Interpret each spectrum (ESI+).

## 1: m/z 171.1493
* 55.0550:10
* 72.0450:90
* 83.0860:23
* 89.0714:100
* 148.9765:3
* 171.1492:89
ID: Likely formula C9H18N2O ([M+H]+, ion C9H19N2O+). Estimated probability 0.91. Elutes at 6.7 min.
Chance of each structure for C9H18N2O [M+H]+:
- 3-Cyclohexyl-1,1-dimethylurea, CN(C)C(=O)NC1CCCCC1 28%
- not listed 72%
Fragment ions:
- 55.0550 C4H7+
- 72.0450 C3H6NO+
- 83.0860 C6H11+
- 89.0714 C3H9N2O+
- 171.1492 precursor

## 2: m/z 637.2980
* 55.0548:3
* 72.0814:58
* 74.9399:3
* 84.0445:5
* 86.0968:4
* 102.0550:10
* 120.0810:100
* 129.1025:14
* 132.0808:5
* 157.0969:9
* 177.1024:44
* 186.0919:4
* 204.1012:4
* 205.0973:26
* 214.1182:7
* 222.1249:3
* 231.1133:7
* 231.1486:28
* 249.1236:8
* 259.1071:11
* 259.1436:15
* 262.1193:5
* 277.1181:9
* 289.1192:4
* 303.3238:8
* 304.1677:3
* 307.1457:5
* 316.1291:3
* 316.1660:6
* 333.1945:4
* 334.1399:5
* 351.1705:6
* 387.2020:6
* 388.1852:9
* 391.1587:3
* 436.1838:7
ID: Likely formula C32H40N6O8 ([M+H]+, ion C32H41N6O8+). Class: Carboxylic acids and derivatives. Estimated probability 0.97. Elutes at 7.0 min.
Chance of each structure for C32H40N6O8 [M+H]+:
- CC(C)C1NC(=O)CNC(=O)C(Cc2ccccc2)NC(=O)C(CCC(=O)O)NC(=O)C(Cc2ccccc2)NC(=O)CNC1=O (in silico) 14%
- not listed 86%
Fragment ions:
- 72.0814 C4H10N+
- 84.0445 C4H6NO+
- 102.0550 C4H8NO2+
- 120.0810 C8H10N+
- 129.1025 C6H13N2O+
- 132.0808 C9H10N+
- 157.0969 C7H13N2O2+
- 177.1024 C10H13N2O+
- 205.0973 C11H13N2O2+
- 231.1133 C13H15N2O2+
- 231.1486 C12H17N5+•
- 249.1236 C13H17N2O3+
- 259.1071 C12H13N5O2+•
- 259.1436 C13H17N5O+•
- 262.1193 C13H16N3O3+
- 277.1181 C14H17N2O4+
- 289.1192 C15H17N2O4+
- 307.1457 C19H19N2O2+
- 316.1660 C17H22N3O3+
- 334.1399 C16H20N3O5+
- 351.1705 C21H23N2O3+
- 387.2020 C19H31O8+
- 436.1838 C19H26N5O7+

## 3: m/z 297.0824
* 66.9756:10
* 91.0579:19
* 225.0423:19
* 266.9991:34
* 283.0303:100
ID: Not annotated. Elutes at 6.5 min.

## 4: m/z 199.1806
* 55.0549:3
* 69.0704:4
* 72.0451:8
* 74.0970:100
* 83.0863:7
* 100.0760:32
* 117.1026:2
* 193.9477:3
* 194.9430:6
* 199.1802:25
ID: Likely formula C11H22N2O ([M+H]+, ion C11H23N2O+). Class: Organic carbonic acids and derivatives. Estimated probability 0.96. Elutes at 6.6 min.
Chance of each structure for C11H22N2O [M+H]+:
- 3-cyclohexyl-1,1-diethylurea, CCN(CC)C(=O)NC1CCCCC1 20%
- not listed 80%
Fragment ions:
- 72.0451 C3H6NO+
- 74.0970 C4H12N+
- 83.0863 C6H11+
- 100.0760 C5H10NO+
- 199.1802 precursor

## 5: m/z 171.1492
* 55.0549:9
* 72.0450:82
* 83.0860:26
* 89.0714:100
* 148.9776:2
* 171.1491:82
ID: Likely formula C9H18N2O ([M+H]+, ion C9H19N2O+). Estimated probability 0.91. Elutes at 6.4 min.
Chance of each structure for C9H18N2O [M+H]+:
- 3-Cyclohexyl-1,1-dimethylurea, CN(C)C(=O)NC1CCCCC1 28%
- not listed 72%
Fragment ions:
- 55.0549 C4H7+
- 72.0450 C3H6NO+
- 83.0860 C6H11+
- 89.0714 C3H9N2O+
- 171.1491 precursor

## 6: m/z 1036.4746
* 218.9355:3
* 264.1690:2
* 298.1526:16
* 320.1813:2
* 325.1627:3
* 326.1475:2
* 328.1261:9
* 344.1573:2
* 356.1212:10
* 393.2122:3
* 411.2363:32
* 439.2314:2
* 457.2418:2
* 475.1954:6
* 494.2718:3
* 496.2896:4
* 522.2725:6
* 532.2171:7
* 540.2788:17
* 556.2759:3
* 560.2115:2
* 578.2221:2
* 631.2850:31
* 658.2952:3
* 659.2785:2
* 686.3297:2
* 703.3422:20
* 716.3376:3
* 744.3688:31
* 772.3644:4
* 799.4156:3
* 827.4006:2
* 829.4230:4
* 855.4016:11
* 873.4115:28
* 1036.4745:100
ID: No confident match or formula. Elutes at 6.9 min.

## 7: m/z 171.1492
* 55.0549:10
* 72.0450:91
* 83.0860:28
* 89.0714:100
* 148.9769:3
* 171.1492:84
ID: Likely formula C9H18N2O ([M+H]+, ion C9H19N2O+). Estimated probability 0.91. Elutes at 6.6 min.
Chance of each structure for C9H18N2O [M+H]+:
- 3-Cyclohexyl-1,1-dimethylurea, CN(C)C(=O)NC1CCCCC1 28%
- not listed 72%
Fragment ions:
- 55.0549 C4H7+
- 72.0450 C3H6NO+
- 83.0860 C6H11+
- 89.0714 C3H9N2O+
- 171.1492 precursor

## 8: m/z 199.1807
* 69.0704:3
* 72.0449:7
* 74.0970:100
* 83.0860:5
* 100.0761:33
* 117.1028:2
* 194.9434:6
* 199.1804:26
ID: Likely formula C11H22N2O ([M+H]+, ion C11H23N2O+). Class: Organic carbonic acids and derivatives. Estimated probability 0.96. Elutes at 6.7 min.
Chance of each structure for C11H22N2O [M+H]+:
- 3-cyclohexyl-1,1-diethylurea, CCN(CC)C(=O)NC1CCCCC1 20%
- not listed 80%
Fragment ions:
- 72.0449 C3H6NO+
- 74.0970 C4H12N+
- 83.0860 C6H11+
- 100.0761 C5H10NO+
- 199.1804 precursor

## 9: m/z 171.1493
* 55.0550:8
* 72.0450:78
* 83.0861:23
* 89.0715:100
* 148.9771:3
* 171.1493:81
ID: Likely formula C9H18N2O ([M+H]+, ion C9H19N2O+). Estimated probability 0.91. Elutes at 6.6 min.
Chance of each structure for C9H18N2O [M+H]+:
- 3-Cyclohexyl-1,1-dimethylurea, CN(C)C(=O)NC1CCCCC1 28%
- not listed 72%
Fragment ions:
- 55.0550 C4H7+
- 72.0450 C3H6NO+
- 83.0861 C6H11+
- 89.0715 C3H9N2O+
- 171.1493 precursor

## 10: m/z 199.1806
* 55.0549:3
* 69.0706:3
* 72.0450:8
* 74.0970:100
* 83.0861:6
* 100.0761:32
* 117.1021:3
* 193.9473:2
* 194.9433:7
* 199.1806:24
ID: Likely formula C11H22N2O ([M+H]+, ion C11H23N2O+). Class: Organic carbonic acids and derivatives. Estimated probability 0.96. Elutes at 6.5 min.
Chance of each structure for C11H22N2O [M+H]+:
- 3-cyclohexyl-1,1-diethylurea, CCN(CC)C(=O)NC1CCCCC1 20%
- not listed 80%
Fragment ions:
- 72.0450 C3H6NO+
- 74.0970 C4H12N+
- 83.0861 C6H11+
- 100.0761 C5H10NO+
- 199.1806 precursor

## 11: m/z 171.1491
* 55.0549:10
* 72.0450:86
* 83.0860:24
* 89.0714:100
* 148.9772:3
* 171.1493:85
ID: Likely formula C9H18N2O ([M+H]+, ion C9H19N2O+). Estimated probability 0.90. Elutes at 6.9 min.
Chance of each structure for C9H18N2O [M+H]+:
- 3-Cyclohexyl-1,1-dimethylurea, CN(C)C(=O)NC1CCCCC1 28%
- not listed 72%
Fragment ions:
- 55.0549 C4H7+
- 72.0450 C3H6NO+
- 83.0860 C6H11+
- 89.0714 C3H9N2O+
- 171.1493 precursor

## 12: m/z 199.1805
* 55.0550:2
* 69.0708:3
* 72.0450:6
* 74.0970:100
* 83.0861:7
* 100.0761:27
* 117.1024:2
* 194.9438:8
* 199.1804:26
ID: Likely formula C11H22N2O ([M+H]+, ion C11H23N2O+). Class: Organic carbonic acids and derivatives. Estimated probability 0.96. Elutes at 6.4 min.
Chance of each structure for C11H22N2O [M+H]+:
- 3-cyclohexyl-1,1-diethylurea, CCN(CC)C(=O)NC1CCCCC1 20%
- not listed 80%
Fragment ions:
- 72.0450 C3H6NO+
- 74.0970 C4H12N+
- 83.0861 C6H11+
- 100.0761 C5H10NO+
- 199.1804 precursor

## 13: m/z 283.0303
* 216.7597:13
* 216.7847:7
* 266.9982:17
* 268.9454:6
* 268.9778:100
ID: Unassigned. Elutes at 6.9 min.

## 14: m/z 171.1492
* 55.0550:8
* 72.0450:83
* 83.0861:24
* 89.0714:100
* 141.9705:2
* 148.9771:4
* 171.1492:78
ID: Likely formula C9H18N2O ([M+H]+, ion C9H19N2O+). Estimated probability 0.91. Elutes at 7.0 min.
Chance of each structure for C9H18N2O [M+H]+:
- 3-Cyclohexyl-1,1-dimethylurea, CN(C)C(=O)NC1CCCCC1 28%
- not listed 72%
Fragment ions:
- 55.0550 C4H7+
- 72.0450 C3H6NO+
- 83.0861 C6H11+
- 89.0714 C3H9N2O+
- 171.1492 precursor

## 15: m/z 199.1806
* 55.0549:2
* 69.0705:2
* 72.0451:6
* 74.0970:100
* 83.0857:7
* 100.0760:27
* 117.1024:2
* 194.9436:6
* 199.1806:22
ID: Likely formula C11H22N2O ([M+H]+, ion C11H23N2O+). Class: Organic carbonic acids and derivatives. Estimated probability 0.96. Elutes at 6.8 min.
Chance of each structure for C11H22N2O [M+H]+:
- 3-cyclohexyl-1,1-diethylurea, CCN(CC)C(=O)NC1CCCCC1 20%
- not listed 80%
Fragment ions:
- 72.0451 C3H6NO+
- 74.0970 C4H12N+
- 83.0857 C6H11+
- 100.0760 C5H10NO+
- 199.1806 precursor

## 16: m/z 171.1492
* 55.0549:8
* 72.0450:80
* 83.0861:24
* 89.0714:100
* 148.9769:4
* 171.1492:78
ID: Likely formula C9H18N2O ([M+H]+, ion C9H19N2O+). Estimated probability 0.91. Elutes at 6.8 min.
Chance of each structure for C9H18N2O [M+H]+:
- 3-Cyclohexyl-1,1-dimethylurea, CN(C)C(=O)NC1CCCCC1 28%
- not listed 72%
Fragment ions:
- 55.0549 C4H7+
- 72.0450 C3H6NO+
- 83.0861 C6H11+
- 89.0714 C3H9N2O+
- 171.1492 precursor

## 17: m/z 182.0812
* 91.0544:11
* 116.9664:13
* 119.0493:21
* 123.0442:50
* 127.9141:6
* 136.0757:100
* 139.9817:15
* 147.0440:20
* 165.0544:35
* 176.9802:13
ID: [M+H]+, C9H11NO3, O=C(O)C(N)Cc1ccc(O)cc1, Tyrosine [level 2]. (Organic acids and derivatives / Carboxylic acids and derivatives). Elutes at 7.0 min.
Fragment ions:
- 91.0544 C7H7+
- 119.0493 C8H7O+
- 123.0442 C7H7O2+
- 136.0757 C8H10NO+
- 147.0440 C9H7O2+
- 165.0544 C9H9O3+

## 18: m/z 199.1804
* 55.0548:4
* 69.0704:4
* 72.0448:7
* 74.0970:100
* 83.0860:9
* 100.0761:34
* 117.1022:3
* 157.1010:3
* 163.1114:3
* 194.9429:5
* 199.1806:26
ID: Likely formula C11H22N2O ([M+H]+, ion C11H23N2O+). Class: Organic carbonic acids and derivatives. Estimated probability 0.95. Elutes at 7.0 min.
Chance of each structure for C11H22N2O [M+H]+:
- 3-cyclohexyl-1,1-diethylurea, CCN(CC)C(=O)NC1CCCCC1 20%
- not listed 80%
Fragment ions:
- 55.0548 C4H7+
- 72.0448 C3H6NO+
- 74.0970 C4H12N+
- 83.0860 C6H11+
- 100.0761 C5H10NO+
- 199.1806 precursor

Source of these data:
Source: Trichormus variabilis ATCC 29413
Acquired on: Q Exactive HF
Preparation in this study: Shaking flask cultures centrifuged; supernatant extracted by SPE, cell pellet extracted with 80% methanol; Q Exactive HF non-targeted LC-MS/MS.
Material: culture supernatant
Setting: shaking flask culture
Extract: solid phase extraction
Project: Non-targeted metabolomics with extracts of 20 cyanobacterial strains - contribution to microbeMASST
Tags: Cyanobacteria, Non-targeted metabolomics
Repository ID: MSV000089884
